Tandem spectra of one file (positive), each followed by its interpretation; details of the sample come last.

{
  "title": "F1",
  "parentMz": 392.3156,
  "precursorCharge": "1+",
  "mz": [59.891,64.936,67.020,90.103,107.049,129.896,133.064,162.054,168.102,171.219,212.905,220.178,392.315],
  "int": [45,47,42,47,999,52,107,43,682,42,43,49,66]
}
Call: C24H42NO3+; most likely C24H41NO3 as [M+H]+. No structure assigned. Likely class: Benzene and substituted derivatives. Observed at 7.0 min.
Possible structures for C24H41NO3 [M+H]+ (probability): CCCCCCCCCCCCCCC(=O)NC(CO)Cc1ccc(O)cc1 (in silico): 0.16 | other: 0.84
Annotated peaks: 392.315 C24H42NO3+ precursor | 168.102 C9H14NO2+ | 162.054 C9H8NO2+ | 133.064 C9H9O+ | 107.049 C7H7O+

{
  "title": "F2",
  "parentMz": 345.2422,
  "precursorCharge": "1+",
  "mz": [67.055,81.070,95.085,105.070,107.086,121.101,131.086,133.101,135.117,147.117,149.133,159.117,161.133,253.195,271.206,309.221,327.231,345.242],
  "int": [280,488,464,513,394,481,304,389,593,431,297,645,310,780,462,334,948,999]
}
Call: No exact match. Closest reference: ChenoDeoxyCholic acid, CC(CCC(=O)O)C1CCC2C3C(O)CC4CC(O)CCC4(C)C3CCC12C ([M+H-H2O]+ 375.2894), shifted by -30.0470 (-C2H6). Ion formula C22H33O3+. The scaffold is a hypothesis. Observed at 4.7 min.
Annotated peaks: 345.242 C22H33O3+ precursor | 327.231 C22H31O2+ (loss of H2O) | 309.221 C22H29O+ (loss of 2 H2O) | 161.133 C12H17+ | 159.117 C12H15+ | 149.133 C11H17+ | 147.117 C11H15+ | 135.117 C10H15+ | 133.101 C10H13+ | 131.086 C10H11+ | 121.101 C9H13+ | 107.086 C8H11+ | 105.070 C8H9+ | 95.085 C7H11+ | 81.070 C6H9+ | 67.055 C5H7+

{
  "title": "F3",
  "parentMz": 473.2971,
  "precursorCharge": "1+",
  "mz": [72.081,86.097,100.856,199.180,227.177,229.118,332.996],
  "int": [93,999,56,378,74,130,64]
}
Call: C22H41N4O7+; most likely C22H40N4O7 as [M+H]+. No structure assigned. Observed at 3.2 min.
Annotated peaks: 229.118 C10H17N2O4+ | 199.180 C11H23N2O+ | 86.097 C5H12N+ | 72.081 C4H10N+

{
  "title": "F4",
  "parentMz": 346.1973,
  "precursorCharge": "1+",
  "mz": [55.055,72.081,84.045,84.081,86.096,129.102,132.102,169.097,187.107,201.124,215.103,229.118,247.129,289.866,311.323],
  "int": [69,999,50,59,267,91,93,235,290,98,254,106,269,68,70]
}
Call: C15H28N3O6+; most likely C15H27N3O6 as [M+H]+. No structure assigned. Likely class: Polypeptides. Observed at 2.3 min.
Possible structures for C15H27N3O6 [M+H]+ (probability): Val-Asp-Ile, CCC(C)C(NC(=O)C(CC(=O)O)NC(=O)C(N)C(C)C)C(=O)O: 0.09 | Val-Asp-Leu, CC(C)CC(NC(=O)C(CC(=O)O)NC(=O)C(N)C(C)C)C(=O)O: 0.07 | other: 0.84
Annotated peaks: 247.129 C10H19N2O5+ (loss of C5H9NO) | 229.118 C10H17N2O4+ | 215.103 C9H15N2O4+ | 201.124 C9H17N2O3+ | 187.107 C8H15N2O3+ | 169.097 C8H13N2O2+ | 132.102 C6H14NO2+ | 129.102 C6H13N2O+ | 86.096 C5H12N+ | 84.081 C5H10N+ | 84.045 C4H6NO+ | 72.081 C4H10N+ | 55.055 C4H7+

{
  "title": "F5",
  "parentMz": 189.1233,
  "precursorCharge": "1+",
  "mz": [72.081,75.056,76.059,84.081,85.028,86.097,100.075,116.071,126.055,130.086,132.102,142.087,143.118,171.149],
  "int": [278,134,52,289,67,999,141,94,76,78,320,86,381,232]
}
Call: [M+H]+ of C8H16N2O3. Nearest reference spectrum Gly-Ile, CCC(C)C(N=C(O)CN)C(=O)O; the fit is partial, so an isomer is as likely. Ambiguous: Gly-Leu (CC(C)CC(NC(=O)CN)C(=O)O) fits too. Class: Carboxylic acids and derivatives. Observed at 0.6 min.
Annotated peaks: 143.118 C7H15N2O+ (loss of CH2O2) | 132.102 C6H14NO2+ (loss of C2H3NO) | 130.086 C6H12NO2+ (loss of C2H5NO) | 116.071 C5H10NO2+ (loss of C3H7NO) | 86.097 C5H12N+ | 84.081 C5H10N+ | 75.056 C2H7N2O+ | 72.081 C4H10N+

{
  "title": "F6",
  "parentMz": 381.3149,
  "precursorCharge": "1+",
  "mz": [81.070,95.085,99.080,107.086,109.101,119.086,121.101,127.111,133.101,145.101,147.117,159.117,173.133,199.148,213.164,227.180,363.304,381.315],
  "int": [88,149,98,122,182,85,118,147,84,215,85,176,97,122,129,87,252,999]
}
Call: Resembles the [M+H-H2O]+ spectrum of 24-oxocholesterol (LMST01010133) (CC(C)C(=O)CCC(C)C1CCC2C3CC=C4CC(O)CCC4(C)C3CCC12C, m/z 383.3308); the precursor differs by -H2. That gives C27H41O+. The formula is firmer than the structure. Observed at 5.1 min.
Annotated peaks: 381.315 C27H41O+ precursor | 363.304 C27H39+ (loss of H2O) | 227.180 C17H23+ | 213.164 C16H21+ | 199.148 C15H19+ | 173.133 C13H17+ | 159.117 C12H15+ | 147.117 C11H15+ | 145.101 C11H13+ | 133.101 C10H13+ | 127.111 C8H15O+ | 121.101 C9H13+ | 119.086 C9H11+ | 109.101 C8H13+ | 107.086 C8H11+ | 95.085 C7H11+ | 81.070 C6H9+

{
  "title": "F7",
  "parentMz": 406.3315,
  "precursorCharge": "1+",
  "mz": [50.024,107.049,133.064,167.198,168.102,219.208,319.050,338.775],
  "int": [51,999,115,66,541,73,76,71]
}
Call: C25H44NO3+; most likely C25H43NO3 as [M+H]+. No structure assigned. Likely class: Benzene and substituted derivatives. Observed at 7.3 min.
Possible structures for C25H43NO3 [M+H]+ (probability): CCCCCCCCCCCCCCCC(=O)NC(CO)Cc1ccc(O)cc1 (in silico): 0.17 | other: 0.83
Annotated peaks: 168.102 C9H14NO2+ | 133.064 C9H9O+ | 107.049 C7H7O+

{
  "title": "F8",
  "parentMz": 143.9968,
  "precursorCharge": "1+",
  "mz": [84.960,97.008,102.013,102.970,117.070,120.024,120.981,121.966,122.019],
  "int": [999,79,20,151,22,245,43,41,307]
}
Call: No annotation. Observed at 1.6 min.

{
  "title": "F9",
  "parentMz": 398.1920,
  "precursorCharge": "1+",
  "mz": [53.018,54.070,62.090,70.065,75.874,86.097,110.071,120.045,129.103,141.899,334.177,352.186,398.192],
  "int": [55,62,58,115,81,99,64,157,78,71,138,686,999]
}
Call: C18H28N3O7+ fits the precursor and fragments; [M+H]+ of C18H27N3O7. Structure not assigned. Observed at 2.3 min.
Annotated peaks: 398.192 C18H28N3O7+ precursor | 352.186 C17H26N3O5+ (loss of CH2O2) | 334.177 C17H24N3O4+ (loss of CH2O2 + H2O) | 129.103 C6H13N2O+ | 120.045 C7H6NO+ | 110.071 C5H8N3+ | 86.097 C5H12N+ | 70.065 C4H8N+

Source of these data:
Source: Rattus
Acquired on: Q Exactive
Preparation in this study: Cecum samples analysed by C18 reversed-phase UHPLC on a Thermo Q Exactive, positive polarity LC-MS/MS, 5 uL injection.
Material: cecum
Method: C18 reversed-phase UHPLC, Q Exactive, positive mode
Data set: SEED - Rat Cecum
